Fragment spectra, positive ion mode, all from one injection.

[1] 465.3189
85.065	8	C5H9O+
95.086	3
109.101	3
113.060	9	C6H9O2+
125.096	2
143.108	2
145.101	7	C11H13+
147.117	2
159.117	3
161.133	3
195.138	2
199.148	3
251.179	10	C19H23+
269.189	33
271.206	15	C19H27O+
287.200	100	C19H27O2+
288.205	2
289.212	2
305.210	61	C19H29O3+
389.269	6	C24H37O4+
393.277	3
411.288	3
429.301	4
447.308	12
-> Ion C27H45O6+, likely [M+H]+ of C27H44O6; structure open. Confidence 0.96. It comes off at 5.4 min.
Candidates for C27H44O6 [M+H]+, with the chance of each: atroviolacegenin, CC1C2C(CC3C4CC(O)C5CC(O)C(O)CC5(C)C4CCC32C)OC12CCC(CO)CO2 0.30 | not listed 0.70

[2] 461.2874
81.070	8	C6H9+
95.086	7	C7H11+
99.044	26	C5H7O2+
100.075	4
107.085	6	C8H11+
109.065	5	C7H9O+
121.101	6	C9H13+
127.039	8	C6H7O3+
131.086	5	C10H11+
143.070	5	C7H11O3+
143.086	4	C11H11+
155.084	4
159.117	36	C12H15+
161.096	37	C11H13O+
161.132	4	C12H17+
165.092	6	C10H13O2+
169.101	4	C13H13+
185.133	6	C14H17+
193.086	7	C11H13O3+
211.096	34	C11H15O4+
215.788	6
231.175	8	C16H23O+
241.220	5
251.179	100	C19H23+
253.195	23	C19H25+
269.190	81	C19H25O+
271.205	34	C19H27O+
285.184	6	C19H25O2+
287.200	62	C19H27O2+
354.835	5
368.016	5
407.258	16	C27H35O3+
425.268	25	C27H37O4+
443.278	8	C27H39O5+
461.288	6	precursor
-> Ion formula C27H41O6+; adduct and structure open. Confidence 0.98. It comes off at 5.4 min.

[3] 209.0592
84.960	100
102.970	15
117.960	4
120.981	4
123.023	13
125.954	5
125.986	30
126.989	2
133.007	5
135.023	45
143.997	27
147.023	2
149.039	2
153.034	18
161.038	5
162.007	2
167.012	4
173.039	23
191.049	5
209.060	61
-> No annotation. It comes off at 5.4 min.

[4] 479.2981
81.070	6	C6H9+
99.044	4
107.086	2
109.065	6	C7H9O+
119.086	2
133.101	3
145.101	3
147.117	2
161.133	2
171.117	2
173.131	2
191.107	22	C12H15O2+
241.195	2
251.179	21	C19H23+
253.194	23	C19H25+
267.174	4
268.177	8
269.190	54	C19H25O+
271.205	51	C19H27O+
285.184	7	C19H25O2+
286.187	16
287.200	100	C19H27O2+
289.216	21	C19H29O2+
305.211	24	C19H29O3+
443.274	2
461.288	2
479.304	3	precursor
-> Ion formula C27H43O7+; adduct and structure open. Confidence 0.94. It comes off at 5.4 min.

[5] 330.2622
99.044	2
145.049	38	C6H9O4+
212.237	100	C14H30N+
230.247	6	C14H32NO+
288.253	5	C16H34NO3+
330.263	45	precursor
-> Ion C18H36NO4+, likely [M+H]+ of C18H35NO4; structure open. Confidence 0.97. It comes off at 5.5 min.

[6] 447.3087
81.070	3
85.065	8	C5H9O+
93.070	4
95.086	7	C7H11+
101.060	3
107.086	3
113.060	10	C6H9O2+
121.101	5	C9H13+
131.086	3
145.101	8	C11H13+
147.116	4	C11H15+
159.117	10	C12H15+
169.101	8	C13H13+
173.132	3
175.112	3
175.149	3
187.148	3
201.165	3
227.179	3
251.180	14
253.194	9	C19H25+
267.174	4
269.190	15	C19H25O+
271.204	16
281.226	8	C21H29+
283.205	4	C20H27O+
287.200	100	C19H27O2+
289.216	4	C19H29O2+
365.283	13	C26H37O+
371.259	3
383.293	11	C26H39O2+
393.278	11	C27H37O2+
401.307	4
411.289	24	C27H39O3+
429.298	16
447.313	4	precursor
-> Ion formula C27H43O5+; adduct and structure open. Likely class: Steroids and steroid derivatives. Confidence 1.00. It comes off at 5.5 min.

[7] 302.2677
57.070	2	C4H9+
71.086	1
73.028	9	C3H5O2+
85.101	1
88.076	5	C4H10NO+
102.055	4	C4H8NO2+
102.091	2	C5H12NO+
116.071	1
134.081	2	C5H12NO3+
180.102	1
187.017	1
212.237	1	C14H30N+
230.248	12	C14H32NO+
230.944	1
240.232	1	C15H30NO+
242.247	1
256.263	24	C16H34NO+
260.955	1
261.109	1
261.146	1
284.258	3	C17H34NO2+
302.269	100	precursor
-> Ion C17H36NO3+, likely [M+H]+ of C17H35NO3; structure open. Confidence 0.73. It comes off at 5.5 min.

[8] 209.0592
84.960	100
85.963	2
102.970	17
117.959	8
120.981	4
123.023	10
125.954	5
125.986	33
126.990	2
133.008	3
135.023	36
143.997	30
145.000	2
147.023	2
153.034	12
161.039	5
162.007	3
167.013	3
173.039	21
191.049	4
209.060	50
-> Not annotated. It comes off at 5.5 min.

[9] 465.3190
85.065	2
93.070	2
95.086	7	C7H11+
109.102	4	C8H13+
113.060	10	C6H9O2+
113.096	3
135.117	2
145.101	9	C11H13+
147.117	4	C11H15+
213.163	8	C16H21+
241.195	2
251.180	11	C19H23+
253.196	3
269.189	25
271.204	5
281.225	2
287.200	100	C19H27O2+
305.210	17	C19H29O3+
365.282	10	C26H37O+
383.293	7	C26H39O2+
389.268	7	C24H37O4+
393.277	5	C27H37O2+
411.291	14	C27H39O3+
429.301	11	C27H41O4+
447.309	12	C27H43O5+
-> Ion formula C27H45O6+; adduct and structure open. Confidence 1.00. It comes off at 5.5 min.

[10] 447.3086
95.085	33	C7H11+
101.060	15	C5H9O2+
109.101	23	C8H13+
113.096	18	C7H13O+
121.101	19	C9H13+
135.117	16	C10H15+
143.085	22	C11H11+
145.101	50	C11H13+
157.101	14	C12H13+
159.117	15	C12H15+
169.101	45	C13H13+
171.117	15	C13H15+
183.117	20	C14H15+
187.148	13	C14H19+
197.133	21	C15H17+
211.148	15	C16H19+
225.163	35	C17H21+
239.180	22	C18H23+
251.180	47
253.196	24	C19H25+
257.190	28	C18H25O+
265.195	13
269.190	24	C19H25O+
271.205	34	C19H27O+
283.205	44	C20H27O+
287.201	39	C19H27O2+
303.194	20
329.210	30	C21H29O3+
347.274	17	C26H35+
365.283	89	C26H37O+
383.294	62	C26H39O2+
393.278	25	C27H37O2+
401.306	16	C26H41O3+
411.289	100	C27H39O3+
429.299	52	C27H41O4+
447.310	15	precursor
-> Ion formula C27H43O5+; adduct and structure open. Confidence 0.99. It comes off at 5.6 min.

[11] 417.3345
69.070	23	C5H9+
81.070	30	C6H9+
85.065	29	C5H9O+
95.085	30	C7H11+
99.080	22
107.086	25	C8H11+
109.101	49	C8H13+
113.096	22
119.086	15	C9H11+
121.101	31	C9H13+
125.096	65	C8H13O+
127.112	8	C8H15O+
133.101	20	C10H13+
135.117	20	C10H15+
145.101	29	C11H13+
147.117	25	C11H15+
149.133	19	C11H17+
159.117	21	C12H15+
161.132	34	C12H17+
173.132	14	C13H17+
175.148	17	C13H19+
187.148	14	C14H19+
199.148	14	C15H19+
201.164	21	C15H21+
213.164	17	C16H21+
215.179	18	C16H23+
225.163	15
229.195	13
243.173	14
255.211	41	C19H27+
271.205	21	C19H27O+
273.220	35	C19H29O+
289.215	13	C19H29O2+
381.315	51	C27H41O+
399.326	100	C27H43O2+
417.336	98	precursor
-> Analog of 24-oxocholesterol (LMST01010133) (CC(C)C(=O)CCC(C)C1CCC2C3CC=C4CC(O)CCC4(C)C3CCC12C); mass difference +15.9949, +O. 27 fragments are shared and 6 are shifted. Formula C27H44O3, [M+H]+. The formula is firmer than the structure. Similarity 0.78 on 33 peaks. It comes off at 5.6 min.

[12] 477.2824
95.086	3
99.044	22	C5H7O2+
127.039	10	C6H7O3+
131.086	2
145.101	3
147.117	8	C11H15+
157.086	3
171.117	2
175.148	3
183.117	2
197.132	2
199.147	6	C15H19+
213.163	3
217.123	4
225.164	12	C17H21+
239.178	6
243.175	30	C17H23O+
249.165	3
255.211	3
257.155	2
259.170	8	C17H23O2+
267.174	16	C19H23O+
269.189	2
273.221	3
279.210	2
285.185	70	C19H25O2+
297.220	4	C21H29O+
303.195	70	C19H27O3+
315.231	3
395.257	4
399.254	3
413.268	9	C26H37O4+
417.263	100	C25H37O5+
431.279	7	C26H39O5+
441.263	4
459.273	7	C27H39O6+
-> Ion C27H41O7+, likely [M+H]+ of C27H40O7; structure open. Confidence 0.93. It comes off at 5.6 min.

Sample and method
Organism or sample type: Ceratotherium simum
Mass spectrometer: Q Exactive
Preparation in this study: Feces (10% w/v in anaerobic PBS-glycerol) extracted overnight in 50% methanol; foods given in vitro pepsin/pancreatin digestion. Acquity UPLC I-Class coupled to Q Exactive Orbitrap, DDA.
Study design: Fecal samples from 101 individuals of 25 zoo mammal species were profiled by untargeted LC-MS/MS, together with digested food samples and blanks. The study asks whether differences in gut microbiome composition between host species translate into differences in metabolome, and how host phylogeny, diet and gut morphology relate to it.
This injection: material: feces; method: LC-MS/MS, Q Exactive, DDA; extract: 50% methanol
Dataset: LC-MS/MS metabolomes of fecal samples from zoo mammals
Tags: Feces
Accession: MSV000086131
